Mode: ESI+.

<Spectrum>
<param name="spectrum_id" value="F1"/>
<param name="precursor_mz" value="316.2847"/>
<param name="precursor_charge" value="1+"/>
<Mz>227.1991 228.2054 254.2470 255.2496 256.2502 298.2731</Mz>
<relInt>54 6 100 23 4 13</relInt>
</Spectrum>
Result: Ion C18H38NO3+, likely [M+H]+ of C18H37NO3; structure open. Likely class: Fatty Acyls. Confidence 1.00. RT 422 s.
Candidates for C18H37NO3 [M+H]+, with the chance of each: N-ethyl-N-[2-(2-hydroxyethoxy)ethyl]dodecanamide, CCCCCCCCCCCC(=O)N(CC)CCOCCO, p=0.16; N-[2-(2-hydroxyethoxy)ethyl]tetradecanamide, CCCCCCCCCCCCCC(=O)NCCOCCO, p=0.05; something else, p=0.79
Peaks: 227.1991: C14H27O2+ (loss of C4H11NO); 254.2470: C16H32NO+ (loss of C2H6O2); 298.2731: C18H36NO2+ (loss of H2O)

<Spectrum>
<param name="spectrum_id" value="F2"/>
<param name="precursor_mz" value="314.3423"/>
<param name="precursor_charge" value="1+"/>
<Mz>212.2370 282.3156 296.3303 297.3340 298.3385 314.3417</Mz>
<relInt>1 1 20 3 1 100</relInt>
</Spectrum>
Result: Ion C20H44NO+, likely [M+H]+ of C20H43NO; structure open. Confidence 0.98. RT 533 s.
Peaks: 296.3303: C20H42N+ (loss of H2O); 314.3417: precursor

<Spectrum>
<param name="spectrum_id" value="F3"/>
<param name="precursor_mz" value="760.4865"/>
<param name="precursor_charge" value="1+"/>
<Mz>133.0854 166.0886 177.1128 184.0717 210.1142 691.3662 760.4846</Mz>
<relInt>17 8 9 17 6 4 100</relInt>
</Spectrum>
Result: Precursor ion composition C43H71NO8P+; no structure assigned. RT 605 s.
Peaks: 184.0717: C5H15NO4P+; 210.1142: C11H16NO3+; 760.4846: precursor

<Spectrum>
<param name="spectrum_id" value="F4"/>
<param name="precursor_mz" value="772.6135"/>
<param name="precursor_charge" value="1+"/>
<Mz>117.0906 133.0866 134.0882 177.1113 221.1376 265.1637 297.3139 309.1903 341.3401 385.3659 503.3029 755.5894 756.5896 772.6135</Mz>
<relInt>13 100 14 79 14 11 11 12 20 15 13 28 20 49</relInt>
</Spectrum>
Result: Ion C40H86NO12+, likely [M+NH4]+ of C40H82O12; structure open. Likely class: Organooxygen compounds. Confidence 0.97. RT 688 s.
Candidates for C40H82O12 [M+NH4]+, with the chance of each: CCCCCCCCCCCCCCCCCCOCCOCCOCCOCCOCCOCCOCCOCCOCCOCCOCCO, p=0.45; something else, p=0.55
Peaks: 117.0906: C6H13O2+; 133.0866: C6H13O3+; 177.1113: C8H17O4+; 221.1376: C10H21O5+; 265.1637: C12H25O6+; 297.3139: C20H41O+; 309.1903: C14H29O7+; 341.3401: C22H45O2+; 385.3659: C24H49O3+; 503.3029: C22H47O12+; 755.5894: C40H83O12+ (loss of NH3); 756.5896: C39H82NO12+ (loss of CH4); 772.6135: precursor

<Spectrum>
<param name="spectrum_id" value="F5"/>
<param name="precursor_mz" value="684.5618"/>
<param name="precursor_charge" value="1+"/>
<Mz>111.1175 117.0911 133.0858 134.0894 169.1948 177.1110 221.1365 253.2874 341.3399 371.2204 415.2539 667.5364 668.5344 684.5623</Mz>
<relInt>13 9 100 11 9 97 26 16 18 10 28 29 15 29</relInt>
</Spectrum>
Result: Ion C36H78NO10+, likely [M+NH4]+ of C36H74O10; structure open. Likely class: Organooxygen compounds. Confidence 0.99. RT 692 s.
Candidates for C36H74O10 [M+NH4]+, with the chance of each: CCCCCCCCCCCCCCCCCCOCCOCCOCCOCCOCCOCCOCCOCCOCCO, p=0.50; something else, p=0.50
Peaks: 111.1175: C8H15+; 117.0911: C6H13O2+; 169.1948: C12H25+; 253.2874: C18H37+; 341.3399: C22H45O2+; 415.2539: C18H39O10+; 667.5364: C36H75O10+ (loss of NH3); 668.5344: C35H74NO10+ (loss of CH4); 684.5623: precursor

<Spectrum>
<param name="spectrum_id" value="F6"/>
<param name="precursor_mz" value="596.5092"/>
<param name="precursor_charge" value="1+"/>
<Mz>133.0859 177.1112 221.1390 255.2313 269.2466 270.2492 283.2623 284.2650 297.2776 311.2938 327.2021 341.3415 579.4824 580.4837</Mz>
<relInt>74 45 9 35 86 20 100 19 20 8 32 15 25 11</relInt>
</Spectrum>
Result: Ion C32H70NO8+, likely [M+NH4]+ of C32H66O8; structure open. Confidence 0.94. RT 695 s.
Candidates for C32H66O8 [M+NH4]+, with the chance of each: CCCCCCCCCCCCCCCCCCOCCOCCOCCOCCOCCOCCOCCO, p=0.36; something else, p=0.64
Peaks: 255.2313: C16H31O2+; 269.2466: C17H33O2+; 283.2623: C18H35O2+; 297.2776: C19H37O2+; 311.2938: C20H39O2+; 327.2021: C14H31O8+; 579.4824: C32H67O8+ (loss of NH3)

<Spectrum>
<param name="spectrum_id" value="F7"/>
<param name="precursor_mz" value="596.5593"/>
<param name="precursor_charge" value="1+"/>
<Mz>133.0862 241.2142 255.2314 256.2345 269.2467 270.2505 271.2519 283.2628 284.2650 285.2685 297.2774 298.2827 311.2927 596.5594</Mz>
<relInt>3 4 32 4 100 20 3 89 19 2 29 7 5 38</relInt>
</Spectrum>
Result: Ion formula C37H74NO4+; adduct and structure open. Confidence 0.93. RT 698 s.
Peaks: 241.2142: C15H29O2+; 255.2314: C16H31O2+; 269.2467: C17H33O2+; 283.2628: C18H35O2+; 297.2774: C19H37O2+; 311.2927: C20H39O2+; 596.5594: precursor

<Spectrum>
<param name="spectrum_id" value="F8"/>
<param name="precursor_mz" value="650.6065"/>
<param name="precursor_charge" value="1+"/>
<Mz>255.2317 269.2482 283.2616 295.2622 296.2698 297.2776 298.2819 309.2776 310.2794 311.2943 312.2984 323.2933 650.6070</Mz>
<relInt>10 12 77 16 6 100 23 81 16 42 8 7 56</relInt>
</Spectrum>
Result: Ion formula C41H80NO4+; adduct and structure open. This ion alone may not settle the call. Confidence 0.92. RT 740 s.
Peaks: 255.2317: C16H31O2+; 269.2482: C17H33O2+; 283.2616: C18H35O2+; 295.2622: C19H35O2+; 297.2776: C19H37O2+; 309.2776: C20H37O2+; 311.2943: C20H39O2+; 323.2933: C21H39O2+; 650.6070: precursor

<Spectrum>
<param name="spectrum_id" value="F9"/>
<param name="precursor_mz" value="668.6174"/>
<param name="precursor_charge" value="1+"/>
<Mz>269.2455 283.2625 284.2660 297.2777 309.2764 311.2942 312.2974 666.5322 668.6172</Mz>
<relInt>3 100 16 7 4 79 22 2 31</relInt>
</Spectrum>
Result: Tentative composition C41H82NO5+. RT 742 s.
Peaks: 283.2625: C18H35O2+; 297.2777: C19H37O2+; 309.2764: C20H37O2+; 311.2942: C20H39O2+; 668.6172: precursor

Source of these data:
Source given for the study: Homo sapiens
Instrument: maXis
Run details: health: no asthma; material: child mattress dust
Project: Mattress Dust
